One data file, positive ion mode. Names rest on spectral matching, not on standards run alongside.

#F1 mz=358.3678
> {358.368, 100} C22H48NO2+ precursor
> {88.076, 17}
> {70.066, 13}
> {106.087, 9}
> {57.071, 7} C4H9+
> {340.358, 7} C22H46NO+ (H2O lost)
> {102.092, 4}
> {71.086, 3} C5H11+
> {85.102, 1} C6H13+
> {58.066, 1}
> {314.342, 1} C20H44NO+ (C2H4O lost)
-> The ion is C22H48NO2+. Collision energy 27.5.

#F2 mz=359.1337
> {127.039, 100} C6H7O3+
> {197.081, 68} C10H13O4+
> {137.060, 23}
> {179.070, 18} C10H11O3+
> {111.081, 15} C7H11O+
> {311.127, 12}
> {151.076, 11} C9H11O2+
> {97.029, 10} C5H5O2+
> {175.075, 9}
> {297.112, 8}
> {279.102, 8}
> {151.039, 8} C8H7O3+
> {131.049, 8}
> {85.029, 7} C4H5O2+
-> C16H22O9, [M+H]+: sweroside or an isomer (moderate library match). C=CC1C(OC2OC(CO)C(O)C(O)C2O)OC=C2C(=O)OCCC21. Collision energy 27.5.

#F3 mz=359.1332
> {109.065, 100} C7H9O+
> {179.070, 89} C10H11O3+
> {81.071, 78} C6H9+
> {197.081, 64} C10H13O4+
> {151.075, 61} C9H11O2+
> {137.060, 36} C8H9O2+
> {133.065, 33} C9H9O+
> {85.029, 32} C4H5O2+
> {105.070, 32} C8H9+
> {69.034, 26} C4H5O+
> {127.039, 25} C6H7O3+
> {257.102, 24} C12H17O6+
> {161.060, 23} C10H9O2+
> {85.065, 22} C5H9O+
-> Best formula C16H22O9 as [M+H]+; not identified further. Collision energy 27.5.

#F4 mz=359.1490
> {137.060, 100} C8H9O2+
> {109.065, 71} C7H9O+
> {151.039, 56} C8H7O3+
> {131.049, 49} C9H7O+
> {197.081, 40} C10H13O4+
> {95.050, 37} C6H7O+
> {179.070, 37} C10H11O3+
> {103.055, 29} C8H7+
> {341.139, 28} C20H21O5+ (H2O lost)
> {91.055, 24} C7H7+
> {359.147, 23} C20H23O6+ precursor
> {119.049, 21} C8H7O+
> {163.076, 20} C10H11O2+
> {81.071, 20} C6H9+
-> The ion is C20H23O6+. Collision energy 27.5.

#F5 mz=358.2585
> {97.065, 100} C6H9O+
> {81.071, 33} C6H9+
> {79.055, 31} C6H7+
> {91.055, 31} C7H7+
> {95.049, 27} C6H7O+
> {69.071, 24} C5H9+
> {105.070, 21} C8H9+
> {95.086, 21} C7H11+
> {67.055, 19} C5H7+
> {93.070, 17} C7H9+
> {121.101, 17} C9H13+
> {107.086, 13} C8H11+
> {313.105, 13}
> {71.050, 12} C4H7O+
-> Likely formula C19H32O5 ([M+NH4]+, ion C19H36NO5+). Collision energy 27.5.

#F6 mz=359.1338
> {109.065, 100} C7H9O+
> {137.060, 97} C8H9O2+
> {197.081, 68} C10H13O4+
> {95.050, 62} C6H7O+
> {131.049, 60} C9H7O+
> {103.055, 37} C8H7+
> {91.055, 34} C7H7+
> {179.071, 34} C10H11O3+
> {81.071, 32} C6H9+
> {165.055, 26} C9H9O3+
> {127.039, 22} C6H7O3+
> {151.075, 20} C9H11O2+
> {119.049, 19} C8H7O+
> {151.039, 19} C8H7O3+
-> Likely formula C16H22O9 ([M+H]+, ion C16H23O9+). Collision energy 27.5.

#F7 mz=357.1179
> {151.039, 100} C8H7O3+
> {95.050, 84} C6H7O+
> {107.050, 77} C7H7O+
> {137.060, 38} C8H9O2+
> {135.044, 35} C8H7O2+
> {177.055, 34} C10H9O3+
> {109.029, 31} C6H5O2+
> {125.024, 30} C6H5O3+
> {195.065, 25} C10H11O4+
> {123.044, 23} C7H7O2+
> {149.060, 21} C9H9O2+
> {199.087, 19}
> {97.029, 18} C5H5O2+
> {79.055, 15} C6H7+
-> Likely formula C16H20O9 ([M+H]+, ion C16H21O9+). Collision energy 27.5.

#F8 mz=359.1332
> {127.039, 100} C6H7O3+
> {197.081, 60} C10H13O4+
> {111.081, 16} C7H11O+
> {179.070, 12} C10H11O3+
> {97.029, 12} C5H5O2+
> {70.963, 7}
> {85.029, 7} C4H5O2+
> {133.065, 6} C9H9O+
> {70.960, 6}
> {99.045, 6} C5H7O2+
> {95.050, 6} C6H7O+
> {151.074, 6}
> {71.050, 5} C4H7O+
> {95.086, 5} C7H11+
-> sweroside, C16H22O9, [M+H]+, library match (level 2). SMILES C1COC(=O)C2=COC(OC3OC(CO)C(O)C(O)C3O)C(C=C)C12 A positional isomer or stereoisomer could give the same spectrum. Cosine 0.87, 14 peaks. Collision energy 27.5.

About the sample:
Source given for the study: Lonicera japonica
Acquired on: Q Exactive
Study: Reference metabolome of Lonicera japonica, several tissues, redundant spectra removed
